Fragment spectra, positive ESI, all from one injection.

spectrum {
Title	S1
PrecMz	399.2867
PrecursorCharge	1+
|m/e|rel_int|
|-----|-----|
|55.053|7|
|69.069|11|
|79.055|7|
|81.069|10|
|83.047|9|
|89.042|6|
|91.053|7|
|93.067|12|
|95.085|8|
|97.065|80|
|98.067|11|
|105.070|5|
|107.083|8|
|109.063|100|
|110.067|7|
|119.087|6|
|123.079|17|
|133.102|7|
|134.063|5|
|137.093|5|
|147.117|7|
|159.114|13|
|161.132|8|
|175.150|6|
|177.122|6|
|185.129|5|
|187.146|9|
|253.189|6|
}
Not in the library, but it fragments like testosterone acetate (CC(=O)OC1CCC2C3CCC4=CC(=O)CCC4(C)C3CCC12C) offset by +68.0626 = +C5H8. Formula C26H38O3, [M+H]+. The formula is firmer than the structure. Retention time: 3.8 min.
Peak assignments: 187.146 C14H19+; 161.132 C12H17+; 147.117 C11H15+; 133.102 C10H13+; 123.079 C8H11O+; 119.087 C9H11+; 109.063 C7H9O+; 105.070 C8H9+; 97.065 C6H9O+; 95.085 C7H11+; 91.053 C7H7+; 81.069 C6H9+; 79.055 C6H7+; 69.069 C5H9+; 55.053 C4H7+

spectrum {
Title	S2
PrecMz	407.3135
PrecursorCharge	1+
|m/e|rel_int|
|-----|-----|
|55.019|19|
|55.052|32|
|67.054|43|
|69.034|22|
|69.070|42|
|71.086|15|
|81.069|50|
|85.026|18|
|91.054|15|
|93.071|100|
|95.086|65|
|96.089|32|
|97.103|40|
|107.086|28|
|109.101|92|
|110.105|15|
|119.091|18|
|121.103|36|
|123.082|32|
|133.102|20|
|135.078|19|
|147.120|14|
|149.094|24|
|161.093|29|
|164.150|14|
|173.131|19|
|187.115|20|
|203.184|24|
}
Composition C25H43O4+; not identified further. Retention time: 4.0 min.
Peak assignments: 173.131 C13H17+; 133.102 C10H13+; 109.101 C8H13+; 107.086 C8H11+; 95.086 C7H11+; 93.071 C7H9+; 91.054 C7H7+; 81.069 C6H9+; 71.086 C5H11+; 69.070 C5H9+; 69.034 C4H5O+; 67.054 C5H7+; 55.019 C3H3O+

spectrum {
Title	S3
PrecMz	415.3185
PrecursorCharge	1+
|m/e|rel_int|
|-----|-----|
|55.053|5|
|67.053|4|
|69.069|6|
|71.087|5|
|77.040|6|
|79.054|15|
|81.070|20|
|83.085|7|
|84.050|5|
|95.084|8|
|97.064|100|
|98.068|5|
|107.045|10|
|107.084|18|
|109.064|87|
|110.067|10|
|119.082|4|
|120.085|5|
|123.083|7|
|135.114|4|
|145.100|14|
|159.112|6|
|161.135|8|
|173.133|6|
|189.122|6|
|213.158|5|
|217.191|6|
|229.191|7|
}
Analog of testosterone acetate (CC(=O)OC1CCC2C3CCC4=CC(=O)CCC4(C)C3CCC12C); mass difference +84.0939, +C6H12. That gives C27H42O3 ([M+H]+). The formula is firmer than the structure. Retention time: 4.1 min.
Peak assignments: 173.133 C13H17+; 145.100 C11H13+; 109.064 C7H9O+; 107.084 C8H11+; 97.064 C6H9O+; 95.084 C7H11+; 81.070 C6H9+; 79.054 C6H7+; 77.040 C6H5+; 69.069 C5H9+; 67.053 C5H7+

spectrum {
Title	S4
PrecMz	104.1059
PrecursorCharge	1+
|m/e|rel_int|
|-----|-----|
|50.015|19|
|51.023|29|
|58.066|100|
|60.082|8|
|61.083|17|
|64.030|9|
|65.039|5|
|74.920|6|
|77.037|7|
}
Composition C5H14NO+; not identified further. Likely class: Organonitrogen compounds. Retention time: 4.2 min.
Peak assignments: 60.082 C3H10N+; 58.066 C3H8N+

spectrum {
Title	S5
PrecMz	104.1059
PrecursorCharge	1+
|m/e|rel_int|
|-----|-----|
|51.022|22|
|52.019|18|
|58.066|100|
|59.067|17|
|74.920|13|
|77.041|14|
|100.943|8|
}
Composition C5H14NO+; not identified further. Retention time: 5.0 min.
Peak assignments: 58.066 C3H8N+

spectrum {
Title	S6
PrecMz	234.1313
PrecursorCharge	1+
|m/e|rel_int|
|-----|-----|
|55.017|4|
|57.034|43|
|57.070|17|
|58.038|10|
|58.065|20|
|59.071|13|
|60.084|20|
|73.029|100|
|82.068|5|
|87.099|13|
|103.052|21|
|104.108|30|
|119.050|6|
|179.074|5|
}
Composition C10H20NO5+; not identified further. Retention time: 5.1 min.
Structure candidates, most likely first: C[N+](C)(C)CCOC(=O)C(O)CCC(=O)O as [M]+ (in silico) 9%; Hydroxypropionylcarnitine, C[N+](C)(C)CC(CC(=O)[O-])OC(=O)CCO as [M+H]+ 6%; not listed 85%
Peak assignments: 119.050 C8H7O+; 104.108 C5H14NO+; 73.029 C3H5O2+; 58.065 C3H8N+; 57.070 C4H9+; 57.034 C3H5O+; 55.017 C3H3O+

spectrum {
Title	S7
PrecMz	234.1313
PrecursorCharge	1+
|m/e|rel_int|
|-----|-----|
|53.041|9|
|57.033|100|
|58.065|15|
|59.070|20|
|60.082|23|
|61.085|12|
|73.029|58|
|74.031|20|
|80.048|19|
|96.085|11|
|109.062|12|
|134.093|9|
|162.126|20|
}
Composition C10H20NO5+; not identified further. Retention time: 5.2 min.
Structure candidates, most likely first: C[N+](C)(C)CCOC(=O)C(O)CCC(=O)O as [M]+ (in silico) 9%; Hydroxypropionylcarnitine, C[N+](C)(C)CC(CC(=O)[O-])OC(=O)CCO as [M+H]+ 6%; not listed 85%
Peak assignments: 73.029 C3H5O2+; 60.082 C3H10N+; 58.065 C3H8N+; 57.033 C3H5O+

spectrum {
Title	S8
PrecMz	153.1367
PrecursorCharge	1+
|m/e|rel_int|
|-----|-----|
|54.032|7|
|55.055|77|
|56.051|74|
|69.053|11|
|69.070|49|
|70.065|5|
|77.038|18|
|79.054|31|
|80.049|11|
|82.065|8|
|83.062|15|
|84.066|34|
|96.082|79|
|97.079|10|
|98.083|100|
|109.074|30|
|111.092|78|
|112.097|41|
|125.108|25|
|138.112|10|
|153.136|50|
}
Level 3: C9H16N2 | [M+H]+ | 1,8-Diazabicyclo[5.4.0]undec-7-ene or isomer | N1=C2CCCCCN2CCC1. Retention time: 5.4 min.
Peak assignments: 125.108 C7H13N2+; 111.092 C6H11N2+; 96.082 C6H10N+; 83.062 C4H7N2+; 80.049 C5H6N+; 79.054 C6H7+; 69.070 C5H9+; 56.051 C3H6N+; 55.055 C4H7+; 54.032 C3H4N+

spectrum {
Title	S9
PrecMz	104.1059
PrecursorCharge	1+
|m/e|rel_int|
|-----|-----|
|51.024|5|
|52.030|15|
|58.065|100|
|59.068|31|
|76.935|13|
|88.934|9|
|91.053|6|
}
Composition C5H14NO+; not identified further. Retention time: 5.6 min.
Peak assignments: 58.065 C3H8N+

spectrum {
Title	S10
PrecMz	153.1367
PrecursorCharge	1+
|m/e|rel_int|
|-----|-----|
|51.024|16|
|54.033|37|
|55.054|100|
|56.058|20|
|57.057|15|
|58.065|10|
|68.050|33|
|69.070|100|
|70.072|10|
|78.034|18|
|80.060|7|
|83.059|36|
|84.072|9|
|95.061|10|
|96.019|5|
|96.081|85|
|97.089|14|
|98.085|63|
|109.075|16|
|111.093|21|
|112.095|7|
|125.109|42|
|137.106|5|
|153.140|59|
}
[M+H]+ of C9H16N2. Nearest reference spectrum 1,8-Diazabicyclo[5.4.0]undec-7-ene, C1CCCCN2CCCN=C12; the fit is partial, so an isomer is as likely. Retention time: 6.0 min.
Peak assignments: 153.140 C9H17N2+ precursor; 137.106 C8H13N2+; 125.109 C7H13N2+; 109.075 C6H9N2+; 96.081 C6H10N+; 83.059 C4H7N2+; 69.070 C5H9+; 68.050 C4H6N+; 55.054 C4H7+; 54.033 C3H4N+

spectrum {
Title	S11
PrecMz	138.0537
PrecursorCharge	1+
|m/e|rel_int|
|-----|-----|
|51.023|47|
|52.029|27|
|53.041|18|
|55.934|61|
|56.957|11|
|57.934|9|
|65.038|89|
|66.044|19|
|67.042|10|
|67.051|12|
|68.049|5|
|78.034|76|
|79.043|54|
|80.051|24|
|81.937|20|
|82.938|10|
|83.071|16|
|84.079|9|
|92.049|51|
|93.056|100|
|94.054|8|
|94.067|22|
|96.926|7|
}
Composition C7H8NO2+; not identified further. Retention time: 6.1 min.
Peak assignments: 92.049 C6H6N+; 78.034 C5H4N+; 68.049 C4H6N+; 65.038 C5H5+; 51.023 C4H3+

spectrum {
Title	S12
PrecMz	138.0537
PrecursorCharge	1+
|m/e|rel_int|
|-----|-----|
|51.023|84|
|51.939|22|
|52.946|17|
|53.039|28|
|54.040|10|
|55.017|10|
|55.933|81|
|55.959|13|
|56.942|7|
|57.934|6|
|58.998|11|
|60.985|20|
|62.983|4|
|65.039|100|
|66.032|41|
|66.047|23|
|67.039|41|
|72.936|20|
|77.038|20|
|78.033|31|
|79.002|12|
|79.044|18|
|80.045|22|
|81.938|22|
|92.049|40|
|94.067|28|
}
Composition C7H8NO2+; not identified further. Retention time: 6.7 min.
Peak assignments: 92.049 C6H6N+; 78.033 C5H4N+; 77.038 C6H5+; 66.032 C4H4N+; 65.039 C5H5+; 55.017 C3H3O+; 53.039 C4H5+; 51.023 C4H3+

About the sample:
Species named by the depositors: Marine sponges, algae and tunicates
Preparation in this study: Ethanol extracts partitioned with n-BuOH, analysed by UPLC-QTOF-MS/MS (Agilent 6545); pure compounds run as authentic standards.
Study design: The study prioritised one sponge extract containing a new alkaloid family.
Method: UPLC-QTOF MS/MS, Agilent 6545
Extract: n-BuOH partition of EtOH extract
Material: marine sponge n-BuOH extract
Dataset: Marine Specimens Lab
